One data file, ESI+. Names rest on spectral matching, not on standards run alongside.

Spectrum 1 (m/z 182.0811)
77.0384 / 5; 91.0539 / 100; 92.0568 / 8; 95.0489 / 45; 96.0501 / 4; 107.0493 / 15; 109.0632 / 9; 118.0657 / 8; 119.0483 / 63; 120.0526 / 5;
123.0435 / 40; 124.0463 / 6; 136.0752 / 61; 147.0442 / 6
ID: Level 2: Tyrosine | C9H11NO3 | [M+H]+ | NC(Cc1ccc(O)cc1)C(=O)O. Belongs to Organic acids and derivatives > Carboxylic acids and derivatives. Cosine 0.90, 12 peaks. Retention 0.3 min.
Peak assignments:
  77.0384: C6H5+ phenyl
  91.0539: C7H7+ benzyl/tropylium
  95.0489: C6H7O+ (*c1ccc(O)cc1)
  107.0493: C7H7O+ hydroxybenzyl
  118.0657: C8H8N+ (CH2O2 + H2O lost)
  119.0483: C8H7O+ (CH5NO2 lost)
  123.0435: C7H7O2+ (C2H5NO lost)
  136.0752: C8H10NO+ tyrosine immonium
  147.0442: C9H7O2+ (H2O + NH3 lost)

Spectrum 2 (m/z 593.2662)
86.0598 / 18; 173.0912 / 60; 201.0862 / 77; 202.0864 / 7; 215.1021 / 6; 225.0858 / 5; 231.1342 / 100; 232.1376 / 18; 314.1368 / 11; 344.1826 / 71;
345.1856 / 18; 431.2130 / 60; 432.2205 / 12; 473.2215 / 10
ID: Ion C24H41N4O13+, likely [M+H]+ of C24H40N4O13; structure open. Class: Carboxylic acids and derivatives. Retention 0.4 min.
Peak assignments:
  86.0598: C4H8NO+
  173.0912: C7H13N2O3+
  201.0862: C8H13N2O4+
  202.0864: C12H12NO2+
  215.1021: C9H15N2O4+
  225.0858: C10H13N2O4+
  231.1342: C10H19N2O4+
  344.1826: C17H28O7+•
  431.2130: C18H31N4O8+ (C6H10O5 lost)
Structure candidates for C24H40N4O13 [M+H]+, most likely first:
  CC(C)C(NC(=O)C1CC(O)CN1C(=O)C1CC(O)CN1C(=O)C(N)COC1OC(CO)C(O)C(O)C1O)C(=O)O (in silico), p=0.14
  none of these, p=0.86

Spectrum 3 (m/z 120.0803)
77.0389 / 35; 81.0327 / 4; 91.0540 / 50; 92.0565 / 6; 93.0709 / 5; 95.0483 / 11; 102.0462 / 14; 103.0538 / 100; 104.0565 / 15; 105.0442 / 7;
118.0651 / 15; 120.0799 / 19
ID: Ion formula C8H10N+; adduct and structure open. Retention 0.5 min.
Peak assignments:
  77.0389: C6H5+ (C2H5N lost)
  91.0540: C7H7+ (CH3N lost)
  102.0462: C8H6+•
  103.0538: C8H7+ (NH3 lost)
  120.0799: precursor

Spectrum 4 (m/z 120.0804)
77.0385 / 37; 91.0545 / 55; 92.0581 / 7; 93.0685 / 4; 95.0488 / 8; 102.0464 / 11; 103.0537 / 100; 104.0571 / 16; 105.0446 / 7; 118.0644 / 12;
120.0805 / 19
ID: Ion formula C8H10N+; adduct and structure open. Retention 0.6 min.
Peak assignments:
  77.0385: C6H5+ (C2H5N lost)
  91.0545: C7H7+ (CH3N lost)
  102.0464: C8H6+•
  103.0537: C8H7+ (NH3 lost)
  120.0805: precursor

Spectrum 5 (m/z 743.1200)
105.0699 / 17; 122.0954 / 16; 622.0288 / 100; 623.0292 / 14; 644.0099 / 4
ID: C23H26F3N8O15S+ fits the precursor and fragments; [M+H]+ of C23H25F3N8O15S. Structure not assigned. Retention 0.8 min.
Peak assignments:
  122.0954: C8H12N+
  644.0099: C17H13F3N7O15S+ (C6H13N lost)

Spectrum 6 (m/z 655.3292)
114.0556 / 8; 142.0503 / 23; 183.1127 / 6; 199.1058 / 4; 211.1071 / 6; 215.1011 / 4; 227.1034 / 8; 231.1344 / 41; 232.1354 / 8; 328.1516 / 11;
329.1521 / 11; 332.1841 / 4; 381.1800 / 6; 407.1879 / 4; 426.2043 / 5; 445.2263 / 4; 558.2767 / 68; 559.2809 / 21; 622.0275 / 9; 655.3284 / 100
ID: Ion C29H47N6O11+, likely [M+H]+ of C29H46N6O11; structure open. Class: Carboxylic acids and derivatives. Retention 1.0 min.
Peak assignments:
  114.0556: C5H8NO2+
  142.0503: C6H8NO3+
  183.1127: C9H15N2O2+
  211.1071: C10H15N2O3+
  227.1034: C11H11N6+
  329.1521: C23H21O2+
  332.1841: C19H26NO4+
  407.1879: C14H27N6O8+
  558.2767: C24H40N5O10+ (C5H7NO lost)
  655.3284: precursor
Structure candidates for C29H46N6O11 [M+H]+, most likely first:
  CC(C)C(NC(=O)C1CC(O)CN1C(=O)C(NC(=O)C1CC(O)CN1C(=O)C1CC(O)CN1C(=O)C1CCCN1)C(C)O)C(=O)O (in silico), p=0.16
  none of these, p=0.84

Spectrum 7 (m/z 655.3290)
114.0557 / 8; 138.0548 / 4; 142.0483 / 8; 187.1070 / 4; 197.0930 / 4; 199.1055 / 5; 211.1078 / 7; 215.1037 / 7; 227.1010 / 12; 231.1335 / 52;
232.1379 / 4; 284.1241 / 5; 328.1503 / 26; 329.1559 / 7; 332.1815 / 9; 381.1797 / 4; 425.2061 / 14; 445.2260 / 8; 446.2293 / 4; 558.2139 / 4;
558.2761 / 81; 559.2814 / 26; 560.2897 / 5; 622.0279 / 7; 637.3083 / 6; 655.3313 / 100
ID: Ion C29H47N6O11+, likely [M+H]+ of C29H46N6O11; structure open. Class: Carboxylic acids and derivatives. Retention 1.1 min.
Peak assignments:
  138.0548: C7H8NO2+
  142.0483: C4H6N4O2+•
  187.1070: C8H15N2O3+
  211.1078: C10H15N2O3+
  215.1037: C10H11N6+
  227.1010: C8H13N5O3+•
  231.1335: C10H19N2O4+
  284.1241: C12H18N3O5+
  328.1503: C14H22N3O6+
  332.1815: C14H26N3O6+
  558.2761: C24H40N5O10+ (C5H7NO lost)
  560.2897: C24H42N5O10+ (C5H5NO lost)
  655.3313: precursor
Structure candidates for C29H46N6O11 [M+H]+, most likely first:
  CC(C)C(NC(=O)C1CC(O)CN1C(=O)C(NC(=O)C1CC(O)CN1C(=O)C1CC(O)CN1C(=O)C1CCCN1)C(C)O)C(=O)O (in silico), p=0.16
  none of these, p=0.84

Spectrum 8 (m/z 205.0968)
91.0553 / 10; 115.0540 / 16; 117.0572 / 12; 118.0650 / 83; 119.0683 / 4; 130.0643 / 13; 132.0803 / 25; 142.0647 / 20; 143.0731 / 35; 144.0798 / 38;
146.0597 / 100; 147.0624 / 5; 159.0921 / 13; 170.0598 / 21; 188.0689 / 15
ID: Level 2: Tryptophan | C11H12N2O2 | [M+H]+ | NC(Cc1c[nH]c2ccccc12)C(=O)O. (Organoheterocyclic compounds > Indoles and derivatives). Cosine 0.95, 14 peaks. Retention 1.1 min.
Peak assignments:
  115.0540: C9H7+ (C2H6N2O2 lost)
  117.0572: C8H7N+•
  118.0650: C8H8N+ (*c1c[nH]c2ccccc12)
  130.0643: C9H8N+ indolylmethyl (quinolinium)
  132.0803: C9H10N+ (*Cc1c[nH]c2ccccc12)
  142.0647: C10H8N+ (CH5NO2 lost)
  143.0731: C10H9N+•
  144.0798: C10H10N+ (CH3NO2 lost)
  146.0597: C9H8NO+ (C2H5NO lost)
  159.0921: C10H11N2+ tryptophan immonium
  170.0598: C11H8NO+ (H2O + NH3 lost)

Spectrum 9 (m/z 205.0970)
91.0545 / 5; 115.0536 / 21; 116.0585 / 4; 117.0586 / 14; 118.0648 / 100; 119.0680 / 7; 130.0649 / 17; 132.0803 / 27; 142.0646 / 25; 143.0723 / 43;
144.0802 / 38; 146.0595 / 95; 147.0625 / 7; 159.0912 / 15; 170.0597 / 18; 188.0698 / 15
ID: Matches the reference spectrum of Tryptophan. Formula C11H12N2O2, ion [M+H]+, structure NC(Cc1c[nH]c2ccccc12)C(=O)O. (Indoles and derivatives). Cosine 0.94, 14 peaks. Retention 1.2 min.
Peak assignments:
  91.0545: C7H7+ (C4H6N2O2 lost)
  115.0536: C9H7+ (C2H6N2O2 lost)
  118.0648: C8H8N+ (*c1c[nH]c2ccccc12)
  130.0649: C9H8N+ indolylmethyl (quinolinium)
  132.0803: C9H10N+ (*Cc1c[nH]c2ccccc12)
  142.0646: C10H8N+ (CH5NO2 lost)
  143.0723: C10H9N+•
  144.0802: C10H10N+ (CH3NO2 lost)
  146.0595: C9H8NO+ (C2H5NO lost)
  159.0912: C10H11N2+ tryptophan immonium
  170.0597: C11H8NO+ (H2O + NH3 lost)
  188.0698: C11H10NO2+ (NH3 lost)

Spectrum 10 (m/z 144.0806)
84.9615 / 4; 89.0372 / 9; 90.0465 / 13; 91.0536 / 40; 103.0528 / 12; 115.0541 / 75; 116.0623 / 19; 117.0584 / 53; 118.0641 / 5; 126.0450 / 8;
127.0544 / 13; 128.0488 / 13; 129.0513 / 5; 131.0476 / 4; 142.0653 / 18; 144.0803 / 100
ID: Ion formula C10H10N+; adduct and structure open. Retention 1.5 min.
Peak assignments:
  90.0465: C7H6+•
  91.0536: C7H7+ (C3H3N lost)
  115.0541: C9H7+ (CH3N lost)
  116.0623: C9H8+•
  127.0544: C10H7+ (NH3 lost)
  128.0488: C9H6N+ (CH4 lost)
  144.0803: precursor

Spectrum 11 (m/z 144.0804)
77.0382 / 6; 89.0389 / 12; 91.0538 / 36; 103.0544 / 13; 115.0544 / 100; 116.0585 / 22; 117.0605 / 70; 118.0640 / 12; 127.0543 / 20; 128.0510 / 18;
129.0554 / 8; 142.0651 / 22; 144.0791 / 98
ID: Ion formula C10H10N+; adduct and structure open. Class: Indoles and derivatives. Retention 1.5 min.
Peak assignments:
  77.0382: C6H5+ (C4H5N lost)
  89.0389: C7H5+ (C3H5N lost)
  91.0538: C7H7+ (C3H3N lost)
  103.0544: C8H7+ (C2H3N lost)
  115.0544: C9H7+ (CH3N lost)
  127.0543: C10H7+ (NH3 lost)
  144.0791: precursor

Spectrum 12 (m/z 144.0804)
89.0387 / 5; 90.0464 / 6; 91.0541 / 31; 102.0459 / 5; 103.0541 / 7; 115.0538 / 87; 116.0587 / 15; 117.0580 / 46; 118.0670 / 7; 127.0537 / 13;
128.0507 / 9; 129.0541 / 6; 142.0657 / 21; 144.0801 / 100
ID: Ion formula C10H10N+; adduct and structure open. Class: Indoles and derivatives. Retention 1.6 min.
Peak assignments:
  89.0387: C7H5+ (C3H5N lost)
  91.0541: C7H7+ (C3H3N lost)
  103.0541: C8H7+ (C2H3N lost)
  115.0538: C9H7+ (CH3N lost)
  117.0580: C8H7N+•
  127.0537: C10H7+ (NH3 lost)
  144.0801: precursor

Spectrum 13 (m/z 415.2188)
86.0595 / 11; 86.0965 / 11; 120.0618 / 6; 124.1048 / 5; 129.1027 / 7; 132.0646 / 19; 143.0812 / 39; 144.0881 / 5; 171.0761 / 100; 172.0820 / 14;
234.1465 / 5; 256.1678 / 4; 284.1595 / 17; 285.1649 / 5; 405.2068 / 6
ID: Ion C18H31N4O7+, likely [M+H]+ of C18H30N4O7; structure open. Class: Carboxylic acids and derivatives. Retention 1.8 min.
Peak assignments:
  86.0595: C4H8NO+
  86.0965: C5H12N+
  129.1027: C6H13N2O+
  132.0646: C5H10NO3+
  143.0812: C6H11N2O2+
  171.0761: C7H11N2O3+
  284.1595: C13H22N3O4+ (C5H9NO3 lost)
Structure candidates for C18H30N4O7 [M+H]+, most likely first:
  CC(C)CC(NC(=O)CNC(=O)C1CC(O)CN1)C(=O)N1CC(O)CC1C(=O)O (in silico), p=0.07
  CC(=O)NC(C)C(=O)NCC(=O)NC(CC(C)C)C(=O)N1CC(O)CC1C(=O)O (in silico), p=0.03
  none of these, p=0.90

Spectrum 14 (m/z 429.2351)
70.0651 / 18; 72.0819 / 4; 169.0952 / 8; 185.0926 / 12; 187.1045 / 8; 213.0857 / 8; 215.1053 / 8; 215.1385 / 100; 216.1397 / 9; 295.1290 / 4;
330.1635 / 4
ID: Ion C19H33N4O7+, likely [M+H]+ of C19H32N4O7; structure open. Class: Polypeptides. Retention 2.3 min.
Peak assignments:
  70.0651: C4H8N+
  185.0926: C8H13N2O3+
  213.0857: C9H13N2O4+
  215.1053: C14H15O2+
  215.1385: C10H19N2O3+
  295.1290: C14H19N2O5+ (C5H14N2O2 lost)
Structure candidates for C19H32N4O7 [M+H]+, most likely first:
  CC(C)C(N)C(=O)NC(CC(=O)O)C(=O)N1CCCC1C(=O)NC(C(=O)O)C(C)C (in silico), p=0.22
  none of these, p=0.78

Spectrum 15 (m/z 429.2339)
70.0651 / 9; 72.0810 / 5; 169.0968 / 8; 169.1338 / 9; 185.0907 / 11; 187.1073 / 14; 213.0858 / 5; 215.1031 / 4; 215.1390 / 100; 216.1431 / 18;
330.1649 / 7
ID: Ion C19H33N4O7+, likely [M+H]+ of C19H32N4O7; structure open. Class: Polypeptides. Retention 2.4 min.
Peak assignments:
  70.0651: C4H8N+
  72.0810: C4H10N+
  169.0968: C8H13N2O2+
  169.1338: C9H17N2O+
  185.0907: C8H13N2O3+
  187.1073: C8H15N2O3+
  213.0858: C9H13N2O4+
  215.1031: C9H15N2O4+
  215.1390: C10H19N2O3+
  330.1649: C14H24N3O6+ (C5H9NO lost)
Structure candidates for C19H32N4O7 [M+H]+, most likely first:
  CC(C)C(N)C(=O)NC(CC(=O)O)C(=O)N1CCCC1C(=O)NC(C(=O)O)C(C)C (in silico), p=0.22
  none of these, p=0.78

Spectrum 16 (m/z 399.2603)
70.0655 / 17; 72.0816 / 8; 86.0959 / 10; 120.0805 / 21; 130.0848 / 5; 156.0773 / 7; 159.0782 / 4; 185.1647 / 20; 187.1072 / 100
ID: Ion C19H35N4O5+, likely [M+H]+ of C19H34N4O5; structure open. Class: Polypeptides. Retention 2.5 min.
Peak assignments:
  70.0655: C4H8N+
  72.0816: C4H10N+
  86.0959: C5H12N+
  120.0805: C8H10N+
  156.0773: C6H10N3O2+
  185.1647: C10H21N2O+
  187.1072: C8H15N2O3+
Structure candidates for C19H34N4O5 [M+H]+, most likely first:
  CC(C)CC(N)C(=O)NC(C(=O)N1CCCC1C(=O)NC(C)C(=O)O)C(C)C (in silico), p=0.06
  CCC(C)C(N)C(=O)NC(C(=O)N1CCCC1C(=O)NC(C)C(=O)O)C(C)C (in silico), p=0.04
  CCC(C)C(NC(=O)C(N)C(C)C)C(=O)N1CCCC1C(=O)NC(C)C(=O)O (in silico), p=0.04
  none of these, p=0.86

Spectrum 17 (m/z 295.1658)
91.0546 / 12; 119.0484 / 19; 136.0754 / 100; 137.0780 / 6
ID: [M+H]+, C15H22N2O4, CC(C)CC(NC(=O)C(N)Cc1ccc(O)cc1)C(=O)O, H-Tyr-Leu-OH [level 2] Alternative with the same formula: H-Tyr-Ile-OH (CCC(C)C(NC(=O)C(N)Cc1ccc(O)cc1)C(=O)O). Retention 2.5 min.
Peak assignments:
  91.0546: C7H7+
  119.0484: C8H7O+ (C7H16N2O3 lost)
  136.0754: C8H10NO+ (C7H13NO3 lost)

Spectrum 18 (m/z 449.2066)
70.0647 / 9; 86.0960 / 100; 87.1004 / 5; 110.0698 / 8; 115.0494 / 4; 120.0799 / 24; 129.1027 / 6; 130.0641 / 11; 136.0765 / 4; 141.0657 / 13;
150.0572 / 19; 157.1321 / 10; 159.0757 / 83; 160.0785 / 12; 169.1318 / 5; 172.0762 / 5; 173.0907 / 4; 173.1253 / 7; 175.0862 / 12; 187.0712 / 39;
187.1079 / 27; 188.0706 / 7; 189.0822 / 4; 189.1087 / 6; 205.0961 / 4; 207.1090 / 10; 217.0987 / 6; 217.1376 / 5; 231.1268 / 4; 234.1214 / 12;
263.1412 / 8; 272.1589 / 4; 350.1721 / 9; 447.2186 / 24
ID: Ion C18H33N4O7S+, likely [M+H]+ of C18H32N4O7S; structure open. Retention 2.8 min.
Peak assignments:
  70.0647: C4H8N+
  86.0960: C5H12N+
  115.0494: C4H7N2O2+
  120.0799: C8H10N+
  129.1027: C6H13N2O+
  130.0641: C9H8N+
  141.0657: C6H9N2O2+
  150.0572: C5H12NO2S+
  159.0757: C6H11N2O3+
  172.0762: C11H10NO+
  173.0907: C7H13N2O3+
  175.0862: C10H11N2O+
  187.0712: C7H11N2O4+
  187.1079: C8H15N2O3+
  188.0706: C11H10NO2+
  205.0961: C11H13N2O2+
  207.1090: C6H15N4O4+
  231.1268: C9H19N4OS+
  263.1412: C11H23N2O3S+ (C7H10N2O4 lost)
  272.1589: C12H22N3O4+ (C6H11NO3S lost)

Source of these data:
Organism: Acinonyx jubatus
MS platform: maXis
Study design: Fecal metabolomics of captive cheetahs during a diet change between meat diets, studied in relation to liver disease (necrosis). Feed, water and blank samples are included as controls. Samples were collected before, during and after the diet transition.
Material: feces
Method: C18 positive ESI maXis
Health: healthy
Project: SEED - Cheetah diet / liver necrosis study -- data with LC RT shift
